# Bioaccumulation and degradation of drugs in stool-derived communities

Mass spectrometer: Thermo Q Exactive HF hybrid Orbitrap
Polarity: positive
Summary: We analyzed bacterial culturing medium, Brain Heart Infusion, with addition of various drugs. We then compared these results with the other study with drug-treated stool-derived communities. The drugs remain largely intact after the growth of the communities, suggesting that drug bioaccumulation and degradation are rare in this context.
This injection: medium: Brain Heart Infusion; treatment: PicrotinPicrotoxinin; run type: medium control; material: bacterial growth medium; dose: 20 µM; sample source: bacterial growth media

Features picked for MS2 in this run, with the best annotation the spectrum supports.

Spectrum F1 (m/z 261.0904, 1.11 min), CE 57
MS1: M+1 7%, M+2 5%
167.082 999 C8H11N2O2+ (C2H6O2S lost)
195.077 614 C9H11N2O3+ (CH6OS lost)
84.045 489 C4H6NO+
213.087 365 C9H13N2O4+ (CH4S lost)
56.050 353 C3H6N+
61.011 212 C2H5S+
215.085 199 C9H15N2O2S+ (CH2O2 lost)
261.090 150 C10H17N2O4S+ (precursor)
243.080 137 C10H15N2O3S+ (H2O lost)
111.055 136 C5H7N2O+
122.060 84 C7H8NO+
104.053 83 C4H10NS+
197.129 82 C10H17N2O2+ (O2S lost)
139.050 70 C6H7N2O2+
94.065 57 C6H8N+
102.055 54 C4H8NO2+
72.081 41 C4H10N+
150.055 35
Annotation?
C10H17N2O4S+; most likely C10H16N2O4S as [M+H]+. No structure assigned. Confidence 0.97.
Possible structures for C10H16N2O4S [M+H]+ (probability): CSCCC1NC(=O)C(CCC(=O)O)NC1=O (in silico) (17%); other (83%)

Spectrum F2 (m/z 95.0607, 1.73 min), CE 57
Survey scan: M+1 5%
95.061 999 C5H7N2+ (precursor)
80.037 132 C4H4N2+•
68.050 47 C4H6N+ (HCN lost)
54.034 12 C3H4N+ (C2H3N lost)
69.045 7 C3H5N2+ (C2H2 lost)
67.055 6
78.034 5
Which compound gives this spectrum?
Composition C5H7N2+; not identified further. Confidence 1.00.

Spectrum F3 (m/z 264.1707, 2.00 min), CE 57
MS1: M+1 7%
264.171 999 C14H22N3O2+ (precursor)
137.107 176 C8H13N2+
235.144 119 C13H19N2O2+ (CH3N lost)
135.092 104 C8H11N2+
84.081 61 C5H10N+
220.181 59 C13H22N3+ (CO2 lost)
203.154 49 C13H19N2+ (CH3NO2 lost)
109.076 43 C6H9N2+
82.066 39 C5H8N+
177.139 37 C11H17N2+ (C3H5NO2 lost)
120.081 31 C8H10N+
108.081 31 C7H10N+
80.050 26 C5H6N+
149.108 24 C9H13N2+
122.097 20 C8H12N+
122.083 20 C7H10N2+•
56.050 19 C3H6N+
219.149 18 C13H19N2O+ (CH3NO lost)
What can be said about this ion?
C14H22N3O2+; most likely C14H21N3O2 as [M+H]+. No structure assigned. Confidence 0.77.

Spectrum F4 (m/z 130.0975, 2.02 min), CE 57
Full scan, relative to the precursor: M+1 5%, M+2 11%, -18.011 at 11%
70.066 999 C4H8N+ (CH4N2O lost)
112.087 111 C5H10N3+ (H2O lost)
130.098 42 C5H12N3O+ (precursor)
71.049 37
What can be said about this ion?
C5H12N3O+; most likely C5H11N3O as [M+H]+. No structure assigned. Confidence 0.88.
Possible structures for C5H11N3O [M+H]+ (probability): 4-guanidinobutanal, N=C(N)NCCCC=O (30%); 2-hydroxypyrrolidine-1-carboximidamide, N=C(N)N1CCCC1O (15%); other (55%)

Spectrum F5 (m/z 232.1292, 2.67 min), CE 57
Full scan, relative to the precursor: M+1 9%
72.081 999 C4H10N+
152.071 905 C8H10NO2+ (CH8N2O2 lost)
198.076 828
215.103 715 C9H15N2O4+ (NH3 lost)
127.087 549 C6H11N2O+
87.056 521 C3H7N2O+
173.092 467 C7H13N2O3+ (C2H5NO lost)
129.102 372 C6H13N2O+
55.055 354 C4H7+
110.024 292 C5H4NO2+
186.124 259 C8H16N3O2+ (CH2O2 lost)
98.024 230 C4H4NO2+
99.092 220 C5H11N2+
118.087 209 C5H12NO2+
85.040 174 C3H5N2O+
70.029 162 C3H4NO+
232.130 156 C9H18N3O4+ (precursor)
157.098 154 C7H13N2O2+ (C2H5NO2 lost)
Best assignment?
C9H18N3O4+; most likely C9H17N3O4 as [M+H]+. No structure assigned. Confidence 0.96.
Possible structures for C9H17N3O4 [M+H]+ (probability): Asn-Val, CC(C)C(NC(=O)C(N)CC(N)=O)C(=O)O (32%); other (68%)

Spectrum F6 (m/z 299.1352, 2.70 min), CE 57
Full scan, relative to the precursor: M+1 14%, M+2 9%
299.135 999 C12H19N4O5+ (precursor)
70.066 325 C4H8N+
209.104 319 C9H13N4O2+ (C3H6O3 lost)
163.098 258 C8H11N4+
165.114 94 C8H13N4+
213.123 78 C10H17N2O3+ (C2H2N2O2 lost)
255.145 73 C11H19N4O3+ (CO2 lost)
281.124 52 C12H17N4O4+ (H2O lost)
95.061 46 C5H7N2+
68.050 37 C4H6N+
257.113 32 C11H17N2O5+ (CH2N2 lost)
97.077 20 C5H9N2+
112.087 20 C5H10N3+
235.119 20 C11H15N4O2+ (CH2O2 + H2O lost)
177.113 18
263.114 17 C12H15N4O3+ (2 H2O lost)
69.034 17 C4H5O+
222.111 16
Which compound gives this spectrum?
C12H19N4O5+; most likely C12H18N4O5 as [M+H]+. No structure assigned. Confidence 0.80.

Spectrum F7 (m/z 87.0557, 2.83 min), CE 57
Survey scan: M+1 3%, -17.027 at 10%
70.029 999 C3H4NO+ (NH3 lost)
87.056 270 C3H7N2O+ (precursor)
70.074 26
Best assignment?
Composition C3H7N2O+; not identified further. Confidence 0.99.
Possible structures for C3H6N2O [M+H]+ (probability): 2-Imidazolidinone, O=C1NCCN1 (23%); 2-aminoprop-2-enamide, C=C(N)C(N)=O (5%); other (72%)

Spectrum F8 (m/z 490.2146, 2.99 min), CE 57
70.066 999 C4H8N+
203.103 682 C8H15N2O4+
84.081 227 C5H10N+
74.060 124 C3H8NO+
274.141 108 C11H20N3O5+
129.103 87 C6H13N2O+
84.045 73 C4H6NO+
217.082 72 C8H13N2O5+
56.050 70 C3H6N+
72.081 63 C4H10N+
86.097 59 C5H12N+
171.076 56 C7H11N2O3+
288.118 51
189.087 45 C7H13N2O4+
110.071 37
129.066 31
169.097 29
55.055 26
Annotation?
C19H32N5O10+; most likely C19H31N5O10 as [M+H]+. No structure assigned. Confidence 0.95.

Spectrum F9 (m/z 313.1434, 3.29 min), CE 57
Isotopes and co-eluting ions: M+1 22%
91.055 999 C7H7+
149.023 293 C8H5O3+
65.039 166 C5H5+
110.072 58
84.918 43
186.996 43
182.190 41
167.215 36
What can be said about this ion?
Composition C19H21O4+; not identified further. Class: Benzene and substituted derivatives. Confidence 1.00.

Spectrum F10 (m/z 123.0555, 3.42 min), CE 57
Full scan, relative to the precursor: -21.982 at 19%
123.056 999 C6H7N2O+ (precursor)
80.050 401 C5H6N+ (HNCO lost)
96.045 271 C5H6NO+ (HCN lost)
73.000 45
58.990 41
Annotation?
C6H7N2O+; most likely C6H6N2O as [M+H]+. No structure assigned. Confidence 0.92.
Possible structures for C6H6N2O [M+H]+ (probability): Nicotinamide, NC(=O)c1cccnc1 (30%); Isonicotinamide, NC(=O)c1ccncc1 (30%); other (40%)
